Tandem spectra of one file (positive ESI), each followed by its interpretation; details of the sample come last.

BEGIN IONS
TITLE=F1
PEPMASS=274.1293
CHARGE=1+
55.0548 15 C4H7+
70.0655 15 C4H8N+
86.0966 31 C5H12N+
101.0599 22 C5H9O2+
157.1338 31
196.0973 18 C10H14NO3+
217.1049 17
238.1075 15 C12H16NO4+
256.1182 40 C12H18NO5+
274.1293 100 precursor
END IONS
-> The ion is C12H20NO6+. Observed at 66 s.

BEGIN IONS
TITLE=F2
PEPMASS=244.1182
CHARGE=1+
86.0967 23 C5H12N+
100.0760 21 C5H10NO+
101.0600 20 C5H9O2+
121.0653 16 C8H9O+
130.0870 17 C6H12NO2+
180.1023 11 C10H14NO2+
184.0974 33 C9H14NO3+
198.1131 40 C10H16NO3+
226.1077 55 C11H16NO4+
244.1182 100 precursor
END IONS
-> Ion C11H18NO5+, likely [M+H]+ of C11H17NO5; structure open. Observed at 75 s.
Chance of each structure for C11H17NO5 [M+H]+: 11% CC(C)C(NC(=O)CC=CCC(=O)O)C(=O)O (in silico); 89% something else

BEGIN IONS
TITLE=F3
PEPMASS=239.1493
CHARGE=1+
82.0654 7
89.0599 100 C4H9O2+
101.0599 19 C5H9O2+
118.0866 34
121.0652 45 C8H9O+
122.0684 11
133.0864 37 C6H13O3+
193.1342 33
193.9306 16
222.1239 19
END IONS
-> Ion C10H23O6+, likely [M+H]+ of C10H22O6; structure open. Observed at 56 s.
Chance of each structure for C10H22O6 [M+H]+: 45% pentaethylene glycol, OCCOCCOCCOCCOCCO; 55% something else

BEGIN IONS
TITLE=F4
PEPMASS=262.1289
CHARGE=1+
86.0966 100 C5H12N+
100.0758 41 C5H10NO+
109.0287 32 C6H5O2+
150.0586 9
208.0973 37 C11H14NO3+
209.1004 5
216.0328 6
226.1075 8 C11H16NO4+
244.1183 6 C11H18NO5+
262.1295 7 precursor
END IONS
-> Ion C11H20NO6+, likely [M+H]+ of C11H19NO6; structure open. Observed at 64 s.
Chance of each structure for C11H19NO6 [M+H]+: 14% CC(O)(CC(=O)O)CC(=O)NCCCCC(=O)O (in silico); 86% something else

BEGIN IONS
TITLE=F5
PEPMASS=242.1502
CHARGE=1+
70.0655 15 C4H8N+
84.0810 6 C5H10N+
86.0965 7 C5H12N+
129.1026 6 C6H13N2O+
164.1186 10 C9H14N3+
192.1138 17 C10H14N3O+
210.1241 100 C10H16N3O2+
211.1275 7
224.1397 6 C11H18N3O2+
242.1502 97 precursor
END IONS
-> Ion C11H20N3O3+, likely [M+H]+ of C11H19N3O3; structure open. Observed at 92 s.

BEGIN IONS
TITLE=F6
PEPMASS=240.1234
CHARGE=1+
55.0548 12 C4H7+
83.0493 5 C5H7O+
101.0599 20 C5H9O2+
140.0711 45 C7H10NO2+
170.9143 8
176.1075 4 C11H14NO+
188.9251 4
193.9305 12
221.1287 6
240.1233 100 precursor
END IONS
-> The ion is C12H18NO4+. Observed at 72 s.

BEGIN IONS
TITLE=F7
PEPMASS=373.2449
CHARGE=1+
72.0811 43 C4H10N+
86.0966 91 C5H12N+
161.0922 23 C6H13N2O3+
185.1291 7 C9H17N2O2+
185.1653 100 C10H21N2O+
186.1687 12
199.1812 7 C11H23N2O+
213.1601 35 C11H21N2O2+
214.1635 6
284.1960 4
END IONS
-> Ion C17H33N4O5+, likely [M+H]+ of C17H32N4O5; structure open. Observed at 71 s.
Chance of each structure for C17H32N4O5 [M+H]+: 15% CCC(C)C(NC(=O)C(N)C(C)C)C(=O)NC(C)C(=O)NC(C)C(=O)O (in silico); 85% something else

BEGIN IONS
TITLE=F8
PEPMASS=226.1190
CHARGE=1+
55.0548 19 C4H7+
101.0599 37 C5H9O2+
113.9639 10
116.9722 11
126.0553 86 C6H8NO2+
140.0823 19 C6H10N3O+
196.1087 10 C9H14N3O2+
208.1086 100 C10H14N3O2+
209.1121 11
226.1189 84 precursor
END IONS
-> Ion C10H16N3O3+, likely [M+H]+ of C10H15N3O3; structure open. Observed at 71 s.

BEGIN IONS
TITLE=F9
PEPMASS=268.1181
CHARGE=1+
55.0548 23 C4H7+
101.0599 24 C5H9O2+
114.0917 24 C6H12NO+
167.0816 20
176.1074 100 C11H14NO+
192.1024 44 C11H14NO2+
204.1024 71 C12H14NO2+
209.1288 23
222.1126 28 C12H16NO3+
251.1393 21
END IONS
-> The ion is C13H18NO5+. Observed at 70 s.

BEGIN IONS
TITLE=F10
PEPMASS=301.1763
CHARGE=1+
70.0655 11 C4H8N+
84.0811 5 C5H10N+
86.0966 28 C5H12N+
101.0602 5 C5H9O2+
112.0762 5 C6H10NO+
202.0869 11 C12H12NO2+
237.1598 7 C13H21N2O2+
255.1707 34 C13H23N2O3+
285.1237 28
301.1761 100 precursor
END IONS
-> The ion is C14H25N2O5+. Observed at 80 s.

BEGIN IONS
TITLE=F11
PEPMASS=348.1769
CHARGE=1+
60.0449 21 C2H6NO+
74.0603 31 C3H8NO+
86.0965 38 C5H12N+
126.0552 34 C6H8NO2+
132.1023 22 C6H14NO2+
154.0502 25 C7H8NO3+
171.0765 45 C7H11N2O3+
173.1288 21 C8H17N2O2+
189.0874 100 C7H13N2O4+
217.0822 78 C8H13N2O5+
END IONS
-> Ion C14H26N3O7+, likely [M+H]+ of C14H25N3O7; structure open. Observed at 60 s.

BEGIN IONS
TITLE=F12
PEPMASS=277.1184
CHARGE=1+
86.0966 15 C5H12N+
121.0288 14 C7H5O2+
124.1125 14 C8H14N+
140.1076 85 C8H14NO+
164.9304 21
185.1079 28 C12H13N2+
186.0919 12 C12H12NO+
231.1128 47 C13H15N2O2+
253.8816 14
277.1183 100 precursor
END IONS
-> Ion formula probably C14H17N2O4+. Observed at 95 s.

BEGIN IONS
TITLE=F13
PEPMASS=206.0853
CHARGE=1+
55.0185 18 C3H3O+
89.0059 13 C3H5OS+
100.0759 80 C5H10NO+
101.0422 45 C5H9S+
116.0531 22 C5H10NS+
129.0373 100 C6H9OS+
146.0640 94 C6H12NOS+
147.0481 24 C6H11O2S+
184.9705 11
188.0743 14 C8H14NO2S+
END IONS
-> Ion C8H16NO3S+, likely [M+H]+ of C8H15NO3S; structure open. Likely class: Carboxylic acids and derivatives. Observed at 85 s.
Chance of each structure for C8H15NO3S [M+H]+: 12% 3-[(2R)-2-acetamidopropyl]sulfanylpropanoic acid, CC(=O)NC(C)CSCCC(=O)O; 8% 3-(3-acetamidopropylsulfanyl)propanoic acid, CC(=O)NCCCSCCC(=O)O; 80% something else

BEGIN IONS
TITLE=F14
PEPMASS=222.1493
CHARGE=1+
101.0599 24 C5H9O2+
107.0494 23 C7H7O+
113.9639 15
118.0866 22 C5H12NO2+
122.0968 46 C8H12N+
136.0762 17 C8H10NO+
141.9591 21
155.9749 18
200.9731 18
222.1491 100 precursor
END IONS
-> The ion is C13H20NO2+. Observed at 81 s.

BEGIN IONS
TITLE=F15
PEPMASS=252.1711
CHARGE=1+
84.0810 9 C5H10N+
100.0759 6 C5H10NO+
101.0599 8 C5H9O2+
112.0759 10 C6H10NO+
123.0920 100 C7H11N2+
124.0954 9
130.0867 27 C6H12NO2+
135.0921 15 C8H11N2+
234.1603 16 C13H20N3O+
252.1712 14 precursor
END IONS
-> The ion is C13H22N3O2+. Observed at 85 s.

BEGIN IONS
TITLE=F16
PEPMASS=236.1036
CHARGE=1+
114.0553 20 C5H8NO2+
118.0865 8
120.0811 23 C8H10N+
121.0651 10 C8H9O+
142.0503 35 C6H8NO3+
166.0865 30 C9H12NO2+
192.0660 17 C10H10NO3+
218.0927 67 C11H12N3O2+
219.0963 9
236.1032 100 precursor
END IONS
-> Ion C11H14N3O3+, likely [M+H]+ of C11H13N3O3; structure open. Observed at 62 s.
Chance of each structure for C11H13N3O3 [M+H]+: 17% 4-[(2-oxo-1,3-dihydrobenzimidazol-5-yl)amino]butanoic acid, O=C(O)CCCNc1ccc2[nH]c(=O)[nH]c2c1; 83% something else

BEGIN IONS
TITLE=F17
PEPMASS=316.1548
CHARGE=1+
55.0547 8 C4H7+
86.0966 21 C5H12N+
87.0441 8 C4H7O2+
101.0599 11 C5H9O2+
199.1811 8
216.1022 28 C13H14NO2+
216.1233 7 C10H18NO4+
285.1358 7 C17H19NO3+•
299.1025 9
316.1546 100 precursor
END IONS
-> The ion is C18H22NO4+. Observed at 90 s.

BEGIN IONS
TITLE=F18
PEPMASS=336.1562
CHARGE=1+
84.0810 11 C5H10N+
120.0811 10 C8H10N+
222.1215 13
246.1242 18 C13H16N3O2+
258.1242 37 C14H16N3O2+
276.1346 100 C14H18N3O3+
277.1381 15
300.1348 27 C16H18N3O3+
318.1448 31 C16H20N3O4+
336.1576 26 precursor
END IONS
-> Ion C16H22N3O5+, likely [M+H]+ of C16H21N3O5; structure open. Observed at 77 s.

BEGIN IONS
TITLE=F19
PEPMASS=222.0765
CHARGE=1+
55.0548 26 C4H7+
101.0599 40 C5H9O2+
109.0287 40 C6H5O2+
116.0708 27
122.0606 40 C7H8NO+
122.0968 30 C8H12N+
148.0760 28 C9H10NO+
176.0710 75 C10H10NO2+
194.0818 27 C10H12NO3+
222.0766 100 precursor
END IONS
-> The ion is C11H12NO4+. Observed at 54 s.

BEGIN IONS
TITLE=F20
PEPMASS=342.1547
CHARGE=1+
59.0497 15 C3H7O+
70.0655 17 C4H8N+
71.0495 12 C4H7O+
85.0286 100 C4H5O2+
101.0599 22 C5H9O2+
111.0444 12 C6H7O2+
116.0709 19 C5H10NO2+
136.0761 16 C8H10NO+
165.0551 28 C9H9O3+
182.0816 28 C9H12NO3+
END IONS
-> Ion C16H24NO7+, likely [M+H]+ of C16H23NO7; structure open. Observed at 60 s.

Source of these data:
Organism: Homo sapiens
Instrument: Q Exactive
Preparation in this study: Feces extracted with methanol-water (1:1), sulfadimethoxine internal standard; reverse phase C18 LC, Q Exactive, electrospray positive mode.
Sample: material form: aqueous; material: feces; treatment: vegan diet; extract: methanol-water (1:1); method: Q Exactive, C18 reverse phase, positive mode
Title: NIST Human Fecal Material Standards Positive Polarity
